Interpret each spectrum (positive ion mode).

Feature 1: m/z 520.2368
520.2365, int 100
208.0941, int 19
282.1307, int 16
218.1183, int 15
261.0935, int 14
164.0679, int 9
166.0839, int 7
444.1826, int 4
No confident match or formula. Observed at 88 s.

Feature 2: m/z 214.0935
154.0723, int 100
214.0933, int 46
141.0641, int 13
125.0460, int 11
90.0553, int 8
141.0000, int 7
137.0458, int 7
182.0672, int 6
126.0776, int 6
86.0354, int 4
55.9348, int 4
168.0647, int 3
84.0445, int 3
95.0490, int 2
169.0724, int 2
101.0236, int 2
C7H12N5O3+; most likely C7H11N5O3 as [M+H]+. No structure assigned. (p = 0.99). Observed at 89 s.
Candidates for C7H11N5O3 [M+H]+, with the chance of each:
  COC(=O)CNc1nc(N)[nH]c(=O)c1N (in silico), p=18%
  none of these, p=82%
Peak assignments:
  90.0553 = C3H8NO2+ (loss of C4H4N4O)
  125.0460 = C4H5N4O+ (loss of C3H7NO2)
  137.0458 = C5H5N4O+ (loss of C2H7NO2)
  154.0723 = C5H8N5O+ (loss of C2H4O2)
  182.0672 = C6H8N5O2+ (loss of CH4O)
  214.0933 = precursor

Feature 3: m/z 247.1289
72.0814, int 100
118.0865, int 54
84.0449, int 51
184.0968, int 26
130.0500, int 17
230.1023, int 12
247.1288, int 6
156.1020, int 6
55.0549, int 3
Composition C10H19N2O5+; not identified further. (p = 1.00). Observed at 91 s.
Peak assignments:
  72.0814 = C4H10N+ (loss of C6H9NO5)
  84.0449 = C4H6NO+ (loss of C6H13NO4)
  118.0865 = C5H12NO2+ (loss of C5H7NO3)
  130.0500 = C5H8NO3+ (loss of C5H11NO2)
  156.1020 = C8H14NO2+ (loss of C2H5NO3)
  184.0968 = C9H14NO3+ (loss of CH5NO2)
  230.1023 = C10H16NO5+ (loss of NH3)
  247.1288 = precursor

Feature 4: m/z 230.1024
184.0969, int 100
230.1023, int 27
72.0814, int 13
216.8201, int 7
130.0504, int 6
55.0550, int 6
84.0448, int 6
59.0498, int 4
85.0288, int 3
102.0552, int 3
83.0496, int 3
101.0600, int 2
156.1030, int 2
Composition C10H16NO5+; not identified further. (p = 1.00). Observed at 91 s.
Peak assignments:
  55.0550 = C4H7+ (loss of C6H9NO5)
  59.0498 = C3H7O+ (loss of C7H9NO4)
  72.0814 = C4H10N+ (loss of C6H6O5)
  84.0448 = C4H6NO+ (loss of C6H10O4)
  130.0504 = C5H8NO3+ (loss of C5H8O2)
  184.0969 = C9H14NO3+ (loss of CH2O2)
  230.1023 = precursor

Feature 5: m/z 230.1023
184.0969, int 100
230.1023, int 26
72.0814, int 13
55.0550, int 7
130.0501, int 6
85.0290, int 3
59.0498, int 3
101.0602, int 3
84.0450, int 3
C10H16NO5+; most likely C10H15NO5 as [M+H]+. No structure assigned. (p = 0.82). Observed at 85 s.
Candidates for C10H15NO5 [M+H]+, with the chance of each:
  CC(C)C(C(=O)O)N1C(=O)CCC1C(=O)O (in silico), p=16%
  CC(C)C(C(=O)O)N1CC(C(=O)O)CC1=O, p=5%
  none of these, p=79%
Peak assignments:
  55.0550 = C4H7+ (loss of C6H9NO5)
  72.0814 = C4H10N+ (loss of C6H6O5)
  130.0501 = C5H8NO3+ (loss of C5H8O2)
  184.0969 = C9H14NO3+ (loss of CH2O2)
  230.1023 = precursor

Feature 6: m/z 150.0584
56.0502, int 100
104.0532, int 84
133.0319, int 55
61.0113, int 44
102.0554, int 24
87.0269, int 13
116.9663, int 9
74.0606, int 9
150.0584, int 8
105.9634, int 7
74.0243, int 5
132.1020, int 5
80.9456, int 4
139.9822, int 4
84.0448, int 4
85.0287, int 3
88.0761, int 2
[M+H]+ of Methionine (C5H11NO2S); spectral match. CSCCC(N)C(=O)O A positional isomer or stereoisomer could give the same spectrum. Observed at 90 s.
Peak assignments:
  56.0502 = C3H6N+ (loss of C2H6O2S)
  61.0113 = C2H5S+ (loss of C3H7NO2)
  74.0243 = C2H4NO2+ (loss of C3H8S)
  74.0606 = C3H8NO+ (loss of C2H4OS)
  84.0448 = C4H6NO+ (loss of CH6OS)
  85.0287 = C4H5O2+ (loss of CH7NS)
  87.0269 = C4H7S+ (loss of CH5NO2)
  102.0554 = C4H8NO2+ (loss of CH4S)
  104.0532 = C4H10NS+ (loss of CH2O2)
  133.0319 = C5H9O2S+ (loss of NH3)
  150.0584 = precursor

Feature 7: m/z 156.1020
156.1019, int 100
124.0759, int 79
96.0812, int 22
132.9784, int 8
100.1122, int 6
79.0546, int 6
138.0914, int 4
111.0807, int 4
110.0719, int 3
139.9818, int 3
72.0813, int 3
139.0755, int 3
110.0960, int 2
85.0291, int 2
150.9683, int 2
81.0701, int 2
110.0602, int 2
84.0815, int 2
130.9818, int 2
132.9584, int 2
Composition C8H14NO2+; not identified further. (p = 1.00). Observed at 92 s.
Peak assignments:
  79.0546 = C6H7+ (loss of C2H7NO2)
  96.0812 = C6H10N+ (loss of C2H4O2)
  100.1122 = C6H14N+ (loss of C2O2)
  111.0807 = C7H11O+ (loss of CH3NO)
  124.0759 = C7H10NO+ (loss of CH4O)
  138.0914 = C8H12NO+ (loss of H2O)
  156.1019 = precursor

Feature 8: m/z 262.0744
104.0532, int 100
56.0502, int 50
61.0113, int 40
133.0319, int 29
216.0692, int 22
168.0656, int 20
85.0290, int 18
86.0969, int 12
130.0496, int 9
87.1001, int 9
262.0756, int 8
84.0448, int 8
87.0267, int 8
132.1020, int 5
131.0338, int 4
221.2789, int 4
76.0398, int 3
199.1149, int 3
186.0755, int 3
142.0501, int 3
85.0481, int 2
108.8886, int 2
Composition C10H16NO5S+; not identified further. (p = 0.99). Observed at 91 s.
Candidates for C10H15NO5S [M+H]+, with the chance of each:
  CSCCC(NC(=O)C1CCC(=O)O1)C(=O)O (in silico), p=5%
  CSCCC(NC(=O)C1=COCCO1)C(=O)O, p=5%
  CSCCC(NC(=O)CCC(=O)C=O)C(=O)O (in silico), p=4%
  none of these, p=86%
Peak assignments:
  56.0502 = C3H6N+
  61.0113 = C2H5S+
  84.0448 = C4H6NO+ (loss of C6H10O4S)
  85.0290 = C4H5O2+ (loss of C6H11NO3S)
  86.0969 = C5H12N+ (loss of C5H4O5S)
  87.0267 = C4H7S+ (loss of C6H9NO5)
  104.0532 = C4H10NS+ (loss of C6H6O5)
  130.0496 = C5H8NO3+ (loss of C5H8O2S)
  131.0338 = C5H7O4+ (loss of C5H9NOS)
  132.1020 = C6H14NO2+ (loss of C4H2O3S)
  133.0319 = C5H9O2S+ (loss of C5H7NO3)
  168.0656 = C8H10NO3+ (loss of C2H6O2S)
  216.0692 = C9H14NO3S+ (loss of CH2O2)
  262.0756 = precursor

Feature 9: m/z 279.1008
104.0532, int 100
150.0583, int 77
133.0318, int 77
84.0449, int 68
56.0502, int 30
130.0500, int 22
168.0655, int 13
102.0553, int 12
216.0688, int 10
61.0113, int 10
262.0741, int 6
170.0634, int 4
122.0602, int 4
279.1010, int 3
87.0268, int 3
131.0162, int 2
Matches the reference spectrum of gamma-Glutamylmethionine. Formula C10H18N2O5S, ion [M+H]+, structure C(=O)(O)C(N)CCC(O)=NC(CCSC)C(=O)O. Observed at 88 s.
Peak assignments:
  56.0502 = C3H6N+
  61.0113 = C2H5S+
  84.0449 = C4H6NO+ (loss of C6H13NO4S)
  87.0268 = C4H7S+ (loss of C6H12N2O5)
  102.0553 = C4H8NO2+ from *CCC(N)C(=O)O
  104.0532 = C4H10NS+ (loss of C6H9NO5)
  122.0602 = C7H8NO+ (loss of C3H11NO4S)
  130.0500 = C5H8NO3+ (loss of C5H11NO2S)
  131.0162 = C5H7O2S+ (loss of C5H12N2O3)
  133.0318 = C5H9O2S+ from *C(CCSC)C(=O)O
  150.0583 = C5H12NO2S+ (loss of C5H7NO3)
  168.0655 = C8H10NO3+ (loss of C2H9NO2S)
  170.0634 = C8H12NOS+ (loss of C2H7NO4)
  216.0688 = C9H14NO3S+ (loss of CH5NO2)
  262.0741 = C10H16NO5S+ (loss of NH3)
  279.1010 = precursor

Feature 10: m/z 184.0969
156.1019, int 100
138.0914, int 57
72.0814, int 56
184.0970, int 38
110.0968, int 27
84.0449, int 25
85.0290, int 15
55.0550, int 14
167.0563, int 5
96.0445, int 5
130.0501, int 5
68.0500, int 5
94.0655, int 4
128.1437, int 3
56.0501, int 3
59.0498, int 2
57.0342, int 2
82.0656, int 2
Composition C9H14NO3+; not identified further. Possibly formed in the source. (p = 1.00). Observed at 85 s.
Peak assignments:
  55.0550 = C4H7+ (loss of C5H7NO3)
  68.0500 = C4H6N+ (loss of C5H8O3)
  72.0814 = C4H10N+ (loss of C5H4O3)
  84.0449 = C4H6NO+ (loss of C5H8O2)
  85.0290 = C4H5O2+ (loss of C5H9NO)
  96.0445 = C5H6NO+ (loss of C4H8O2)
  110.0968 = C7H12N+ (loss of C2H2O3)
  130.0501 = C5H8NO3+ (loss of C4H6)
  138.0914 = C8H12NO+ (loss of CH2O2)
  156.1019 = C8H14NO2+ (loss of CO)
  184.0970 = precursor

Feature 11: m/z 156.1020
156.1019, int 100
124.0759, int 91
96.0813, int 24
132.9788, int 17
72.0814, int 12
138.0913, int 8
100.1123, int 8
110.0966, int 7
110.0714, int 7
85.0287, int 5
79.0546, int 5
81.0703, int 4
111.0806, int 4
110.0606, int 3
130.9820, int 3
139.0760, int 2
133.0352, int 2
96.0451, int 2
Composition C8H14NO2+; not identified further. (p = 1.00). Observed at 87 s.
Peak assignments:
  72.0814 = C4H10N+ (loss of C4H4O2)
  79.0546 = C6H7+ (loss of C2H7NO2)
  81.0703 = C6H9+ (loss of C2H5NO2)
  85.0287 = C4H5O2+ (loss of C4H9N)
  96.0813 = C6H10N+ (loss of C2H4O2)
  100.1123 = C6H14N+ (loss of C2O2)
  110.0966 = C7H12N+ (loss of CH2O2)
  111.0806 = C7H11O+ (loss of CH3NO)
  124.0759 = C7H10NO+ (loss of CH4O)
  138.0913 = C8H12NO+ (loss of H2O)
  156.1019 = precursor

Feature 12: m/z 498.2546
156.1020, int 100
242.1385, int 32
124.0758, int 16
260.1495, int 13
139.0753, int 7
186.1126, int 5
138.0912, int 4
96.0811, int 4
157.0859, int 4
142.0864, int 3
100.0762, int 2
The ion is best explained as C21H40NO12+. Observed at 85 s.
Peak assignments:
  139.0753 = C8H11O2+
  156.1020 = C8H14NO2+
  186.1126 = C9H16NO3+
  242.1385 = C12H20NO4+
  260.1495 = C12H22NO5+

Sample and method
Source: Synechococcus elongatus PCC 7942
Mass spectrometer: Q Exactive HF
Method: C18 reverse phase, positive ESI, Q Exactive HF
Material: cell pellet
Extract: methanol-water (4:1)
Study: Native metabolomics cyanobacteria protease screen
Keywords: Native metabolomics, Cyanobacteria, Protease, Inhibitor
